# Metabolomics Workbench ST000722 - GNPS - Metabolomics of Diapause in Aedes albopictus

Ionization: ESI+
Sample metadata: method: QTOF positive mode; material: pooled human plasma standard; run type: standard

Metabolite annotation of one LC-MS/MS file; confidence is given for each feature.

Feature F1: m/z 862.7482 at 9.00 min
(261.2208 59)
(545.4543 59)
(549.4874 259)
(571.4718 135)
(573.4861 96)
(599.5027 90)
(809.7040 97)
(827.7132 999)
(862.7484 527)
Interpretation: Ion C53H100NO7+, likely [M+NH4]+ of C53H96O7; structure open.
Peaks: 261.2208 C18H29O+ | 545.4543 C35H61O4+ | 549.4874 C35H65O4+ | 573.4861 C37H65O4+ | 809.7040 C53H93O5+ (loss of 2 H2O + NH3) | 827.7132 C53H95O6+ (loss of H2O + NH3) | 862.7484 precursor

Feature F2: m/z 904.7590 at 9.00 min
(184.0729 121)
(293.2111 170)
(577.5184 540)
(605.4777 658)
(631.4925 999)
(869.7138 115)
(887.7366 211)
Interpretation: Level 3: C55H98O8 | [M+NH4]+ | TG 52:4;O2 or isomer. Compound class: triacylglycerol.
Peaks: 184.0729 C9H12O4+• | 293.2111 C18H29O3+ | 577.5184 C37H69O4+ | 605.4777 C37H65O6+ | 631.4925 C39H67O6+ | 887.7366 C55H99O8+ (loss of NH3)

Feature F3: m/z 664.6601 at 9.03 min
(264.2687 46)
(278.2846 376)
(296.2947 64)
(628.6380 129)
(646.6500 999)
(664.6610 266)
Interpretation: Ion C43H86NO3+, likely [M+H]+ of C43H85NO3; structure open. Class: Sphingolipids.
Peaks: 264.2687 C18H34N+ | 278.2846 C19H36N+ | 296.2947 C19H38NO+ | 628.6380 C43H82NO+ (loss of 2 H2O) | 646.6500 C43H84NO2+ (loss of H2O) | 664.6610 precursor

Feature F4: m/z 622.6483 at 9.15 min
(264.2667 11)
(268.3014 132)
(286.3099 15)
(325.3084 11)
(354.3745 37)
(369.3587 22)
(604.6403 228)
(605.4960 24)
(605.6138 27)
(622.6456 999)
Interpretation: Ion C41H84NO2+, likely [M+H]+ of C41H83NO2; structure open. Class: Fatty Acyls.
Ranked candidates for C41H83NO2 [M+H]+: CCCCCCCCCCCCCCCCCCCCCCC(=O)NC(C)C(O)CCCCCCCCCCCCCCC (in silico) 19% | other 81%
Peaks: 264.2667 C18H34N+ | 286.3099 C18H40NO+ | 325.3084 C21H41O2+ | 354.3745 C23H48NO+ | 604.6403 C41H82NO+ (loss of H2O) | 622.6456 precursor

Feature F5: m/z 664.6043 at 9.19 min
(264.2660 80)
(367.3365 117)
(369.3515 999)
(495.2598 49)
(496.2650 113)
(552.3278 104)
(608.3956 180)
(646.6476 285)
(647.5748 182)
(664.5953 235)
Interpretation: cholesteryl ester; CE 18:3; C45H74O2; [M+NH4]+.
Peaks: 367.3365 C27H43+ | 369.3515 C27H45+ | 647.5748 C45H75O2+ (loss of NH3) | 664.5953 precursor

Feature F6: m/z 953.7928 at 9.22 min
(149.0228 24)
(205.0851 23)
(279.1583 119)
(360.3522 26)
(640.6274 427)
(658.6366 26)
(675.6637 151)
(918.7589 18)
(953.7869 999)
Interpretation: The ion is C59H105N2O7+. This ion alone may not settle the call.
Peaks: 149.0228 C8H5O3+ | 205.0851 C12H13O3+ | 279.1583 C16H23O4+ | 640.6274 C43H80N2O+• | 675.6637 C45H87O3+ | 953.7869 precursor

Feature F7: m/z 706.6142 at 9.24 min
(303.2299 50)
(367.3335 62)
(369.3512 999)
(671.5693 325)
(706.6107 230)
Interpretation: [M+NH4]+ of CE 20:4;O, C47H76O3.
Peaks: 303.2299 C20H31O2+ | 367.3335 C27H43+ | 369.3512 C27H45+ | 706.6107 precursor

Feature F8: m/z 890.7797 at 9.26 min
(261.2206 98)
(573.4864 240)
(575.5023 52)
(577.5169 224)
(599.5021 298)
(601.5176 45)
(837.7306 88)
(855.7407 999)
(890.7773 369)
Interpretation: Ion C55H104NO7+, likely [M+NH4]+ of C55H100O7; structure open. Class: Glycerolipids.
Peaks: 261.2206 C18H29O+ | 573.4864 C37H65O4+ | 575.5023 C37H67O4+ | 577.5169 C37H69O4+ | 601.5176 C39H69O4+ | 837.7306 C55H97O5+ (loss of 2 H2O + NH3) | 855.7407 C55H99O6+ (loss of H2O + NH3) | 890.7773 precursor

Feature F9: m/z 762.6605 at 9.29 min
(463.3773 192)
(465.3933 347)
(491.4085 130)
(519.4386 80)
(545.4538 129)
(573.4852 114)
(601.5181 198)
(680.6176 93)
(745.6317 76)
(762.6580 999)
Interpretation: The ion is C47H88NO6+. Class: Glycerolipids.
Peaks: 463.3773 C29H51O4+ | 465.3933 C29H53O4+ | 491.4085 C31H55O4+ | 519.4386 C33H59O4+ | 545.4538 C35H61O4+ | 573.4852 C37H65O4+ (loss of C10H23NO2) | 601.5181 C39H69O4+ (loss of C8H19NO2) | 680.6176 C42H82NO5+ (loss of C5H6O) | 745.6317 C47H85O6+ (loss of NH3) | 762.6580 precursor

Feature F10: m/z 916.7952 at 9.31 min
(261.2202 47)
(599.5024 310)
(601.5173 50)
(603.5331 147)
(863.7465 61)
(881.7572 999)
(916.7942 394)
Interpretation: Best ion formula, uncertain: C57H106NO7+.
Peaks: 261.2202 C18H29O+ | 599.5024 C39H67O4+ | 601.5173 C39H69O4+ | 603.5331 C39H71O4+ | 863.7465 C57H99O5+ (loss of 2 H2O + NH3) | 881.7572 C57H101O6+ (loss of H2O + NH3) | 916.7942 precursor

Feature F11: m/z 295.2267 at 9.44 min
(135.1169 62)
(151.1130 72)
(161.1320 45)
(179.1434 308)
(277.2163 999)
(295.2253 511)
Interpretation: The ion is C18H31O3+.
Peaks: 135.1169 C10H15+ (loss of C8H16O3) | 161.1320 C12H17+ (loss of C6H14O3) | 179.1434 C12H19O+ (loss of C6H12O2) | 277.2163 C18H29O2+ (loss of H2O) | 295.2253 precursor

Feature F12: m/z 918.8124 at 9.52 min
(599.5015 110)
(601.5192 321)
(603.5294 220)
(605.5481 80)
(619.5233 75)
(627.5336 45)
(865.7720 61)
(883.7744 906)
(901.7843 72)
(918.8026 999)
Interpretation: Level 3: C57H104O7 | [M+NH4]+ | TG 54:3;O or isomer. Belongs to triacylglycerol.
Peaks: 601.5192 C39H69O4+ | 883.7744 C57H103O6+ (loss of H2O + NH3) | 918.8026 precursor

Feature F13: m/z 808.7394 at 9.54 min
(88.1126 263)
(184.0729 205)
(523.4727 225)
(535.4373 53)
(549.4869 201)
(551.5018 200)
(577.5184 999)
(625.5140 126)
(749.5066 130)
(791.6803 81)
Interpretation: The ion is C50H98NO6+. Class: Glycerolipids.
Peaks: 184.0729 C9H12O4+• | 523.4727 C33H63O4+ | 549.4869 C35H65O4+ | 551.5018 C35H67O4+ | 577.5184 C37H69O4+

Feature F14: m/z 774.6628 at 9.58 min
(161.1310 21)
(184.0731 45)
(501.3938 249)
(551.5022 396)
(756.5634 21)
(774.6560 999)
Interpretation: Ion C48H88NO6+, likely [M+NH4]+ of C48H84O6; structure open. Class: Glycerolipids.
Ranked candidates for C48H84O6 [M+NH4]+: CCCCCCCCCCCCCCCC(=O)OCC(COC(=O)CCCCCCCCCCCCCCC)OC(=O)C(C)c1ccc(CC(C)C)cc1 30% | CCCCCCCCCCCCCCCC(=O)OCC(COC(=O)C(C)c1ccc(CC(C)C)cc1)OC(=O)CCCCCCCCCCCCCCC (in silico) 5% | other 65%
Peaks: 184.0731 C9H12O4+• | 501.3938 C32H53O4+ | 551.5022 C35H67O4+ | 774.6560 precursor

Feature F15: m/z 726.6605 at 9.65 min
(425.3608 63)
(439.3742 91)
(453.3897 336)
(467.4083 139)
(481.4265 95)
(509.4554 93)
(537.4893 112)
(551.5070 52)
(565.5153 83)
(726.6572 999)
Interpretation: [M+NH4]+ of TG 41:0, C44H84O6 (rule-based lipid annotation). Sum composition; the individual chains are not resolved.
Peaks: 425.3608 C26H49O4+ | 467.4083 C29H55O4+ | 481.4265 C30H57O4+ | 509.4554 C32H61O4+ | 537.4893 C34H65O4+ (loss of C10H23NO2) | 565.5153 C36H69O4+ (loss of C8H19NO2) | 726.6572 precursor

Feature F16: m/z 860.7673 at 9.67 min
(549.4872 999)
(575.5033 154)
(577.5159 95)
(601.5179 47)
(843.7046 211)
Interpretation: Ion C54H102NO6+, likely [M+NH4]+ of C54H98O6; structure open. Class: Glycerolipids.
Peaks: 549.4872 C35H65O4+ | 575.5033 C37H67O4+ | 577.5159 C37H69O4+ | 601.5179 C39H69O4+

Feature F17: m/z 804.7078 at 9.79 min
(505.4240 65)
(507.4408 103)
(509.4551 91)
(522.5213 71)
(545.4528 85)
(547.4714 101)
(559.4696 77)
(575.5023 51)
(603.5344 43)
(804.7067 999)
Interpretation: The ion is C50H94NO6+. Class: Glycerolipids.
Peaks: 505.4240 C32H57O4+ | 507.4408 C32H59O4+ | 509.4551 C32H61O4+ | 522.5213 C34H68NO2+ | 545.4528 C35H61O4+ | 547.4714 C35H63O4+ | 559.4696 C36H63O4+ | 575.5023 C37H67O4+ | 603.5344 C39H71O4+ | 804.7067 precursor

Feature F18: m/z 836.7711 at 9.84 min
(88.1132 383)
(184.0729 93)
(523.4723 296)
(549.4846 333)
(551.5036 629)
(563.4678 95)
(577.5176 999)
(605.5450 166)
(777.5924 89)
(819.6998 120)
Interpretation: The ion is C52H102NO6+. Class: Glycerolipids.
Peaks: 523.4723 C33H63O4+ | 549.4846 C35H65O4+ | 551.5036 C35H67O4+ | 577.5176 C37H69O4+

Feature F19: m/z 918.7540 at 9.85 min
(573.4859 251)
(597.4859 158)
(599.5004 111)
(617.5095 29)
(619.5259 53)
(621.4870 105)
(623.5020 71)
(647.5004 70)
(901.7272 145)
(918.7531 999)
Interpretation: triacylglycerol; TG 56:9; C59H96O6; [M+NH4]+.
Peaks: 573.4859 C37H65O4+ | 597.4859 C39H65O4+ | 599.5004 C39H67O4+ | 617.5095 C39H69O5+ | 619.5259 C39H71O5+ | 621.4870 C41H65O4+ | 623.5020 C41H67O4+ | 647.5004 C43H67O4+ | 901.7272 C59H97O6+ (loss of NH3) | 918.7531 precursor

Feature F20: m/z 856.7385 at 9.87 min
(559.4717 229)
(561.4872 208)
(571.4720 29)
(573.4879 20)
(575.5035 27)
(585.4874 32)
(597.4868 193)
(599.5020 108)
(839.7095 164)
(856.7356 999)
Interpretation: Level 3: TG 51:5 | C54H94O6 | [M+NH4]+. Sum composition; the individual chains are not resolved.
Peaks: 559.4717 C36H63O4+ | 561.4872 C36H65O4+ | 571.4720 C37H63O4+ | 573.4879 C37H65O4+ | 575.5035 C37H67O4+ | 585.4874 C38H65O4+ | 597.4868 C39H65O4+ | 599.5020 C39H67O4+ | 839.7095 C54H95O6+ (loss of NH3) | 856.7356 precursor

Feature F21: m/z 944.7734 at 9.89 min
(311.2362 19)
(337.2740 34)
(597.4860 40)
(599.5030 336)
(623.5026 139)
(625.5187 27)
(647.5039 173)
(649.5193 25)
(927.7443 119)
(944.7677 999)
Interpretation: Lipid: TG 58:10 (C61H98O6, [M+NH4]+). Only the total of carbons and double bonds is known.
Peaks: 311.2362 C22H31O+ | 337.2740 C21H37O3+ | 597.4860 C39H65O4+ | 599.5030 C39H67O4+ | 623.5026 C41H67O4+ | 625.5187 C41H69O4+ | 647.5039 C43H67O4+ | 649.5193 C43H69O4+ | 927.7443 C61H99O6+ (loss of NH3) | 944.7677 precursor

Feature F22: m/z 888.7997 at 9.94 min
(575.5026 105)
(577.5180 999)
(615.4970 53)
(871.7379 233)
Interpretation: Ion C56H106NO6+, likely [M+NH4]+ of C56H102O6; structure open.
Peaks: 575.5026 C37H67O4+ | 577.5180 C37H69O4+

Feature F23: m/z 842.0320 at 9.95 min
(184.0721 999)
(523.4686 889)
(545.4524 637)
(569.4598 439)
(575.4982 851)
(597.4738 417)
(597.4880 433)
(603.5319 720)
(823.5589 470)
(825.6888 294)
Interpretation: Not annotated.

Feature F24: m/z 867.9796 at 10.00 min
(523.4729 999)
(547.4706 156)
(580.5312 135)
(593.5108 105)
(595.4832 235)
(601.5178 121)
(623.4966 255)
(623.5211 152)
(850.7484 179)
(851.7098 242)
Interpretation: Not annotated.

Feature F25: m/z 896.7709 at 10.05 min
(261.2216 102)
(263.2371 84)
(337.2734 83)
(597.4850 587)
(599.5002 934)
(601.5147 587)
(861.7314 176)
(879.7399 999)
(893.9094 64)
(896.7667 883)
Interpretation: triacylglycerol; TG 54:6; C57H98O6; [M+NH4]+.
Peaks: 261.2216 C18H29O+ | 263.2371 C18H31O+ | 337.2734 C21H37O3+ | 597.4850 C39H65O4+ | 599.5002 C39H67O4+ | 601.5147 C39H69O4+ | 861.7314 C57H97O5+ (loss of H2O + NH3) | 879.7399 C57H99O6+ (loss of NH3) | 896.7667 precursor

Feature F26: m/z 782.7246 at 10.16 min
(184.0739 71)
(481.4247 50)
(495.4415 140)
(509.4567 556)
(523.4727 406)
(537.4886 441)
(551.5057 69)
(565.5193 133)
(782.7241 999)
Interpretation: Lipid: TG 45:0 (C48H92O6, [M+NH4]+). Only the total of carbons and double bonds is known.
Peaks: 481.4247 C30H57O4+ | 495.4415 C31H59O4+ | 509.4567 C32H61O4+ | 523.4727 C33H63O4+ | 537.4886 C34H65O4+ | 551.5057 C35H67O4+ | 565.5193 C36H69O4+ | 782.7241 precursor

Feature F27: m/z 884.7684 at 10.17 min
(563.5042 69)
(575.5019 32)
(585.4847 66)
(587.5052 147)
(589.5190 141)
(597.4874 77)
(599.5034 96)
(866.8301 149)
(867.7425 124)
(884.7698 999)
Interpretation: Level 3: TG 53:5 | C56H98O6 | [M+NH4]+. Only the total of carbons and double bonds is known.
Peaks: 563.5042 C36H67O4+ | 575.5019 C37H67O4+ | 585.4847 C38H65O4+ | 587.5052 C38H67O4+ | 589.5190 C38H69O4+ | 597.4874 C39H65O4+ | 599.5034 C39H67O4+ | 867.7425 C56H99O6+ (loss of NH3) | 884.7698 precursor

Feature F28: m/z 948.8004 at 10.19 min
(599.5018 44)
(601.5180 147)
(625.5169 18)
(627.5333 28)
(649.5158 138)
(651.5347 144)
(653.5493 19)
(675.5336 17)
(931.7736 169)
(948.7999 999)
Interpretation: triacylglycerol; TG 58:8; C61H102O6; [M+NH4]+.
Peaks: 599.5018 C39H67O4+ | 601.5180 C39H69O4+ | 625.5169 C41H69O4+ | 627.5333 C41H71O4+ | 649.5158 C43H69O4+ | 651.5347 C43H71O4+ | 653.5493 C43H73O4+ | 675.5336 C45H71O4+ | 931.7736 C61H103O6+ (loss of NH3) | 948.7999 precursor

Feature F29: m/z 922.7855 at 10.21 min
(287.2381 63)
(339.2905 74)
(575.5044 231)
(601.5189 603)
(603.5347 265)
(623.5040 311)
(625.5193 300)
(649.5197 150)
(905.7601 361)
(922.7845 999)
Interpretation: [M+NH4]+ of TG 56:7, C59H100O6 (rule-based lipid annotation). Sum composition; the individual chains are not resolved.
Peaks: 287.2381 C20H31O+ | 339.2905 C21H39O3+ | 575.5044 C37H67O4+ | 601.5189 C39H69O4+ | 603.5347 C39H71O4+ | 623.5040 C41H67O4+ | 625.5193 C41H69O4+ | 649.5197 C43H69O4+ | 905.7601 C59H101O6+ (loss of NH3) | 922.7845 precursor

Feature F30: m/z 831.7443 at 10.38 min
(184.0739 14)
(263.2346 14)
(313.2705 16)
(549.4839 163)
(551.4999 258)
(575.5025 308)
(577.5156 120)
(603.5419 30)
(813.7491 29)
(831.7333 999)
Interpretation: Ion C53H99O6+, likely [M+H]+ of C53H98O6; structure open. Class: Glycerolipids.
Peaks: 549.4839 C35H65O4+ | 551.4999 C35H67O4+ | 575.5025 C37H67O4+ | 577.5156 C37H69O4+ | 831.7333 precursor

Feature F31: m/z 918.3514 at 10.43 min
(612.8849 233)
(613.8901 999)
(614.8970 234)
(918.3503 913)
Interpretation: Unknown.

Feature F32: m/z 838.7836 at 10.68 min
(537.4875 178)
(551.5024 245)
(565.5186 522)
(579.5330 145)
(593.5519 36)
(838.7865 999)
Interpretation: Level 3: TG 49:0 | C52H100O6 | [M+NH4]+.
Peaks: 537.4875 C34H65O4+ | 551.5024 C35H67O4+ | 565.5186 C36H69O4+ | 579.5330 C37H71O4+ | 593.5519 C38H73O4+ | 838.7865 precursor

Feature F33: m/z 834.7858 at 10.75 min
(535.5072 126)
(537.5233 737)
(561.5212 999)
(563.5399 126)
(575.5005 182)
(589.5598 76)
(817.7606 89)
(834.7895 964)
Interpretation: Ion C53H104NO5+, likely [M+NH4]+ of C53H100O5; structure open. Class: Glycerolipids.
Peaks: 535.5072 C35H67O3+ | 537.5233 C35H69O3+ | 561.5212 C37H69O3+ | 563.5399 C37H71O3+ | 817.7606 C53H101O5+ (loss of NH3) | 834.7895 precursor

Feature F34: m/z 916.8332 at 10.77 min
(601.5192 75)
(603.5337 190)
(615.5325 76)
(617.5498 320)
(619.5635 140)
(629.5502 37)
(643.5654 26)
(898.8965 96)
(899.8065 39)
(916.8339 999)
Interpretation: Level 3: TG 55:3 | C58H106O6 | [M+NH4]+. Only the total of carbons and double bonds is known.
Peaks: 601.5192 C39H69O4+ | 603.5337 C39H71O4+ | 615.5325 C40H71O4+ | 617.5498 C40H73O4+ | 619.5635 C40H75O4+ | 629.5502 C41H73O4+ | 643.5654 C42H75O4+ | 899.8065 C58H107O6+ (loss of NH3) | 916.8339 precursor

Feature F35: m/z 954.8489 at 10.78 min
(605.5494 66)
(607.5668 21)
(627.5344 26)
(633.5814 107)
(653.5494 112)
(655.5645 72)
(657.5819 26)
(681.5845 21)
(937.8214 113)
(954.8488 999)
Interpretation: Lipid: TG 58:5 (C61H108O6, [M+NH4]+). Sum composition; the individual chains are not resolved.
Peaks: 605.5494 C39H73O4+ | 607.5668 C39H75O4+ | 627.5344 C41H71O4+ | 633.5814 C41H77O4+ | 653.5494 C43H73O4+ | 655.5645 C43H75O4+ | 657.5819 C43H77O4+ | 681.5845 C45H77O4+ | 937.8214 C61H109O6+ (loss of NH3) | 954.8488 precursor

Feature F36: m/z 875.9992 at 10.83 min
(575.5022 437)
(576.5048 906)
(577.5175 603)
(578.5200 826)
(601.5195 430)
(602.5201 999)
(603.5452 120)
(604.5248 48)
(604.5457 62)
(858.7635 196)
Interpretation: No annotation.

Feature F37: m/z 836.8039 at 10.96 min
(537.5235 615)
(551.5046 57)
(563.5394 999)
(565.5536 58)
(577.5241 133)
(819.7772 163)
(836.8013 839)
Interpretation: Best ion formula, uncertain: C53H106NO5+.
Peaks: 537.5235 C35H69O3+ | 551.5046 C35H67O4+ | 563.5394 C37H71O3+ | 565.5536 C37H73O3+ | 819.7772 C53H103O5+ (loss of NH3) | 836.8013 precursor

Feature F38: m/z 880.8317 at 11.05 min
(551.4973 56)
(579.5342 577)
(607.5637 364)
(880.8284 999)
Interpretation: [M+NH4]+ of TG 52:0, C55H106O6 (rule-based lipid annotation). Only the total of carbons and double bonds is known.
Peaks: 579.5342 C37H71O4+ | 607.5637 C39H75O4+ | 880.8284 precursor
